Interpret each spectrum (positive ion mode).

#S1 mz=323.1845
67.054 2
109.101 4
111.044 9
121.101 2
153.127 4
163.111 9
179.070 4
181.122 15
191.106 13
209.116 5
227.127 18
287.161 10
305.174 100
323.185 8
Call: C18H27O5+; most likely C18H26O5 as [M+H]+. No structure assigned. It comes off at 12.3 min.
Fragment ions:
  323.185 = C18H27O5+ precursor
  305.174 = C18H25O4+ (H2O lost)
  227.127 = C12H19O4+ (C6H8O lost)
  209.116 = C12H17O3+
  191.106 = C12H15O2+
  181.122 = C11H17O2+
  179.070 = C10H11O3+
  163.111 = C11H15O+
  153.127 = C10H17O+
  111.044 = C6H7O2+

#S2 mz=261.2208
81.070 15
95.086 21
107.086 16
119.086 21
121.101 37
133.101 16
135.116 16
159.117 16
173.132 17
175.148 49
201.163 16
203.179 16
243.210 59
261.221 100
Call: Composition C18H29O+; not identified further. Class: Fatty Acyls. It comes off at 12.6 min.
Fragment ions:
  261.221 = C18H29O+ precursor
  243.210 = C18H27+ (H2O lost)
  203.179 = C15H23+ (C3H6O lost)
  201.163 = C15H21+ (C3H8O lost)
  175.148 = C13H19+ (C5H10O lost)
  173.132 = C13H17+ (C5H12O lost)
  159.117 = C12H15+
  135.116 = C10H15+
  133.101 = C10H13+
  121.101 = C9H13+
  119.086 = C9H11+
  107.086 = C8H11+
  95.086 = C7H11+
  81.070 = C6H9+

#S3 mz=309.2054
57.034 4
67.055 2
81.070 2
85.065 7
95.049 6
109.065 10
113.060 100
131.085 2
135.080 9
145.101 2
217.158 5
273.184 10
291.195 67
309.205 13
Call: Composition C18H29O4+; not identified further. It comes off at 12.9 min.
Fragment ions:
  309.205 = C18H29O4+ precursor
  291.195 = C18H27O3+ (H2O lost)
  273.184 = C18H25O2+ (2 H2O lost)
  217.158 = C15H21O+ (C3H8O3 lost)
  135.080 = C9H11O+
  113.060 = C6H9O2+
  109.065 = C7H9O+
  95.049 = C6H7O+
  85.065 = C5H9O+
  57.034 = C3H5O+

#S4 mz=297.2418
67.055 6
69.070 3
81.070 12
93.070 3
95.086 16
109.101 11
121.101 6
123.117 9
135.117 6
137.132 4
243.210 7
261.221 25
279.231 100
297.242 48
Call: Composition C18H33O3+; not identified further. It comes off at 12.7 min.
Fragment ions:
  297.242 = C18H33O3+ precursor
  279.231 = C18H31O2+ (H2O lost)
  261.221 = C18H29O+ (2 H2O lost)
  243.210 = C18H27+ (3 H2O lost)
  135.117 = C10H15+
  123.117 = C9H15+
  121.101 = C9H13+
  109.101 = C8H13+
  95.086 = C7H11+
  81.070 = C6H9+
  67.055 = C5H7+

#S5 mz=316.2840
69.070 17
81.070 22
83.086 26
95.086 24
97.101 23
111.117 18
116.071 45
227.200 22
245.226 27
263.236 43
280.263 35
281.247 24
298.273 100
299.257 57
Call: Composition C18H38NO3+; not identified further. It comes off at 13.2 min.
Fragment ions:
  299.257 = C18H35O3+ (NH3 lost)
  298.273 = C18H36NO2+ (H2O lost)
  281.247 = C18H33O2+ (H2O + NH3 lost)
  280.263 = C18H34NO+ (2 H2O lost)
  263.236 = C18H31O+ (2 H2O + NH3 lost)
  245.226 = C18H29+ (H9NO3 lost)
  227.200 = C14H27O2+ (C4H11NO lost)
  111.117 = C8H15+
  97.101 = C7H13+
  95.086 = C7H11+
  83.086 = C6H11+
  81.070 = C6H9+
  69.070 = C5H9+

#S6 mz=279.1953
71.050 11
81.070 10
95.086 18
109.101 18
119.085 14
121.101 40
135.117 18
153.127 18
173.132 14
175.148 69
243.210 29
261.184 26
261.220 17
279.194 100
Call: Composition C17H27O3+; not identified further. It comes off at 12.6 min.
Fragment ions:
  279.194 = C17H27O3+ precursor
  261.184 = C17H25O2+ (H2O lost)
  175.148 = C13H19+
  173.132 = C13H17+
  153.127 = C10H17O+
  135.117 = C10H15+
  121.101 = C9H13+
  119.085 = C9H11+
  109.101 = C8H13+
  95.086 = C7H11+
  81.070 = C6H9+
  71.050 = C4H7O+

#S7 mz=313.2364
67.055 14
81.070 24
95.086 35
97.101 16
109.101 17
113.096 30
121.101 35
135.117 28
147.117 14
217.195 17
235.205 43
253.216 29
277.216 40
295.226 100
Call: Composition C18H33O4+; not identified further. It comes off at 13.0 min.
Fragment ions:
  295.226 = C18H31O3+ (H2O lost)
  277.216 = C18H29O2+ (2 H2O lost)
  253.216 = C16H29O2+ (C2H4O2 lost)
  235.205 = C16H27O+ (C2H6O3 lost)
  217.195 = C16H25+ (C2H8O4 lost)
  147.117 = C11H15+
  135.117 = C10H15+
  121.101 = C9H13+
  113.096 = C7H13O+
  109.101 = C8H13+
  97.101 = C7H13+
  95.086 = C7H11+
  81.070 = C6H9+
  67.055 = C5H7+

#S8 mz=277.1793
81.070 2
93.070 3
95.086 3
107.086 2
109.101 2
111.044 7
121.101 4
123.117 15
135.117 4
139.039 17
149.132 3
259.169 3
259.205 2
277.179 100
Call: Composition C17H25O3+; not identified further. It comes off at 13.0 min.
Fragment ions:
  277.179 = C17H25O3+ precursor
  259.169 = C17H23O2+ (H2O lost)
  149.132 = C11H17+
  139.039 = C7H7O3+
  135.117 = C10H15+
  123.117 = C9H15+
  121.101 = C9H13+
  111.044 = C6H7O2+
  109.101 = C8H13+
  107.086 = C8H11+
  95.086 = C7H11+
  93.070 = C7H9+
  81.070 = C6H9+

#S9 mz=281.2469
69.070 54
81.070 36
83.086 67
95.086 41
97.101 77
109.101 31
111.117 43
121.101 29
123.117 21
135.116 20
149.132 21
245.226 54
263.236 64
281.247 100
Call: Composition C18H33O2+; not identified further. Class: Fatty Acyls. It comes off at 12.2 min.
Fragment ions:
  281.247 = C18H33O2+ precursor
  263.236 = C18H31O+ (H2O lost)
  245.226 = C18H29+ (2 H2O lost)
  149.132 = C11H17+
  135.116 = C10H15+
  123.117 = C9H15+
  121.101 = C9H13+
  111.117 = C8H15+
  109.101 = C8H13+
  97.101 = C7H13+
  95.086 = C7H11+
  83.086 = C6H11+
  81.070 = C6H9+
  69.070 = C5H9+

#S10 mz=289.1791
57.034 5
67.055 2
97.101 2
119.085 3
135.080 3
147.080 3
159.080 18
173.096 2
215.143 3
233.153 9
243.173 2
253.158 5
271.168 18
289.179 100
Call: Composition C18H25O3+; not identified further. It comes off at 12.2 min.
Fragment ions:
  289.179 = C18H25O3+ precursor
  271.168 = C18H23O2+ (H2O lost)
  253.158 = C18H21O+ (2 H2O lost)
  243.173 = C17H23O+ (CH2O2 lost)
  233.153 = C15H21O2+ (C3H4O lost)
  215.143 = C15H19O+ (C3H6O2 lost)
  173.096 = C12H13O+
  159.080 = C11H11O+
  147.080 = C10H11O+
  135.080 = C9H11O+
  119.085 = C9H11+
  97.101 = C7H13+
  67.055 = C5H7+
  57.034 = C3H5O+

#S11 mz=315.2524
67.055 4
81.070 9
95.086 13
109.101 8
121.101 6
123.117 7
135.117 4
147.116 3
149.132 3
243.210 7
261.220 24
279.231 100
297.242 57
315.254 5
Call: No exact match. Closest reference: FA 18:2;O3 ([M+H-H2O]+ 311.2217), shifted by +4.0313 (+H4). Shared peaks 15, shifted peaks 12. Ion formula C18H35O4+. The formula is firmer than the structure. It comes off at 12.7 min.
Fragment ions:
  315.254 = C18H35O4+ precursor
  297.242 = C18H33O3+ (H2O lost)
  279.231 = C18H31O2+ (2 H2O lost)
  261.220 = C18H29O+ (3 H2O lost)
  243.210 = C18H27+ (H8O4 lost)
  149.132 = C11H17+
  147.116 = C11H15+
  135.117 = C10H15+
  123.117 = C9H15+
  121.101 = C9H13+
  109.101 = C8H13+
  95.086 = C7H11+
  81.070 = C6H9+
  67.055 = C5H7+

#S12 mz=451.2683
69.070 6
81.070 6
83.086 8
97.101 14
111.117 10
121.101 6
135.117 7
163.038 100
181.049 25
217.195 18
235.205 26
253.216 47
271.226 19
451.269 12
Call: C25H39O7+; most likely C25H38O7 as [M+H]+. No structure assigned. It comes off at 12.5 min.
Chance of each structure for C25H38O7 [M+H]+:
  O=C(O)CCCCCCCCC(CCCCCCO)OC(=O)C=Cc1ccc(O)c(O)c1 (in silico) (11%)
  other (89%)
Fragment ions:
  451.269 = C25H39O7+ precursor
  271.226 = C16H31O3+
  253.216 = C16H29O2+
  235.205 = C16H27O+
  217.195 = C16H25+
  181.049 = C9H9O4+
  163.038 = C9H7O3+
  135.117 = C10H15+
  121.101 = C9H13+
  111.117 = C8H15+
  97.101 = C7H13+
  83.086 = C6H11+
  81.070 = C6H9+
  69.070 = C5H9+

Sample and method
Organism or sample type: Solanum cladotrichum
Mass spectrometer: Q Exactive Plus
Preparation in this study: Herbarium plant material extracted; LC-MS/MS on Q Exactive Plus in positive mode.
Sample metadata: material: herbarium plant specimen; method: positive mode, Q Exactive Plus
Title: RFA Herbarium Solanum samples 2018
Repository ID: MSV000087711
